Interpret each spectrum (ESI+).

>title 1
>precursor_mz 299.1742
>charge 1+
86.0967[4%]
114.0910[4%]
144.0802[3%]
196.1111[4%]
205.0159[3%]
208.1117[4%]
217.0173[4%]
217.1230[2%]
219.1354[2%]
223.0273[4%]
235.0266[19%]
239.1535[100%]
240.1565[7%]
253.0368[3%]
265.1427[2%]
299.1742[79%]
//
Ion formula C18H23N2O2+; adduct and structure open. tR 7.3 min.
Peak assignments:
  196.1111 C14H14N+
  239.1535 C16H19N2+ (C2H4O2 lost)
  299.1742 precursor

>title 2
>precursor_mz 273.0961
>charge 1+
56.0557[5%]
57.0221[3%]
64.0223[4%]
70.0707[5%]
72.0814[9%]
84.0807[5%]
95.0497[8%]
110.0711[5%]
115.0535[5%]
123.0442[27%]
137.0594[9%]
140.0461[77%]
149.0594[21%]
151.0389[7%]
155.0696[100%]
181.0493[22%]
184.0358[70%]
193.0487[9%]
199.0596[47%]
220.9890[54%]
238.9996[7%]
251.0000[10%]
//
Likely formula C12H16O7 ([M+H]+, ion C12H17O7+). tR 7.3 min.
Chance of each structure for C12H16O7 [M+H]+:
  COc1cc(C(=O)O)cc(OC)c1OCC(O)CO (in silico) (0.13)
  2,3-dihydroxypropyl 4-hydroxy-3,5-dimethoxybenzoate, COc1cc(C(=O)OCC(O)CO)cc(OC)c1O (0.10)
  COc1cc(C(=O)OC(CO)CO)cc(OC)c1O (0.10)
  COc1cc(C(=O)O)cc(OC)c1OC(CO)CO (in silico) (0.03)
  not listed (0.64)
Peak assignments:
  95.0497 C6H7O+
  115.0535 C9H7+
  123.0442 C7H7O2+
  137.0594 C8H9O2+
  140.0461 C7H8O3+•
  149.0594 C9H9O2+
  151.0389 C8H7O3+
  155.0696 C8H11O3+
  181.0493 C9H9O4+ (C3H8O3 lost)
  184.0358 C8H8O5+•
  193.0487 C10H9O4+ (C2H8O3 lost)
  199.0596 C9H11O5+ (C3H6O2 lost)

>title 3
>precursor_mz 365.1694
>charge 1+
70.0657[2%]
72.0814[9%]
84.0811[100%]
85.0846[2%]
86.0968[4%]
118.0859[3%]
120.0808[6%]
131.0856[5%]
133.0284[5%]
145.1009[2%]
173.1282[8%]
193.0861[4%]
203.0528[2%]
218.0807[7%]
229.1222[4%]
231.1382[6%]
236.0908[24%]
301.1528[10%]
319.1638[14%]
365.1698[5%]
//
Ion formula C18H25N2O6+; adduct and structure open. tR 7.4 min.
Peak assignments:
  72.0814 C4H10N+
  84.0811 C5H10N+
  86.0968 C5H12N+
  120.0808 C8H10N+
  131.0856 C10H11+
  133.0284 C8H5O2+
  173.1282 C8H17N2O2+
  193.0861 C11H13O3+
  218.0807 C12H12NO3+
  229.1222 C15H17O2+
  231.1382 C15H19O2+
  236.0908 C12H14NO4+
  319.1638 C17H23N2O4+ (CH2O2 lost)
  365.1698 precursor

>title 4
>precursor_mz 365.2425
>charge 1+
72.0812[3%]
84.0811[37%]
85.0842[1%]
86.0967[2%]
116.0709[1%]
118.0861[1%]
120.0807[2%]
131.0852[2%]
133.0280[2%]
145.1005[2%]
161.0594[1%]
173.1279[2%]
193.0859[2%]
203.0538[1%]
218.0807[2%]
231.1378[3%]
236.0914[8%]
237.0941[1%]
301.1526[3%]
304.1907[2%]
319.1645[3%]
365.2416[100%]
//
Best ion formula, uncertain: C20H33N2O4+. tR 7.4 min.
Peak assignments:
  72.0812 C4H10N+
  84.0811 C5H10N+
  86.0967 C5H12N+
  120.0807 C8H10N+
  131.0852 C10H11+
  133.0280 C8H5O2+
  145.1005 C11H13+
  173.1279 C8H17N2O2+
  193.0859 C11H13O3+
  231.1378 C15H19O2+
  236.0914 C12H14NO4+
  304.1907 C18H26NO3+ (C2H7NO lost)
  365.2416 precursor

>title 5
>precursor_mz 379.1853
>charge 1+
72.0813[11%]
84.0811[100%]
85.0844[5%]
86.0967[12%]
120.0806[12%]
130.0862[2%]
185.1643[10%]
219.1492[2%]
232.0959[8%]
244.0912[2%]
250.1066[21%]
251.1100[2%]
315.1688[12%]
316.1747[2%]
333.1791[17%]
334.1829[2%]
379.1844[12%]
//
Best ion formula, uncertain: C19H27N2O6+. tR 7.4 min.
Peak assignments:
  72.0813 C4H10N+
  84.0811 C5H10N+
  86.0967 C5H12N+
  120.0806 C8H10N+
  185.1643 C10H21N2O+
  232.0959 C13H14NO3+
  250.1066 C13H16NO4+
  315.1688 C18H23N2O3+ (CH2O2 + H2O lost)
  333.1791 C18H25N2O4+ (CH2O2 lost)
  379.1844 precursor

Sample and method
Organisms in the study include: Bacteria, Fungi
MS platform: Q Exactive Plus
Material: building material coupon swab
Setting: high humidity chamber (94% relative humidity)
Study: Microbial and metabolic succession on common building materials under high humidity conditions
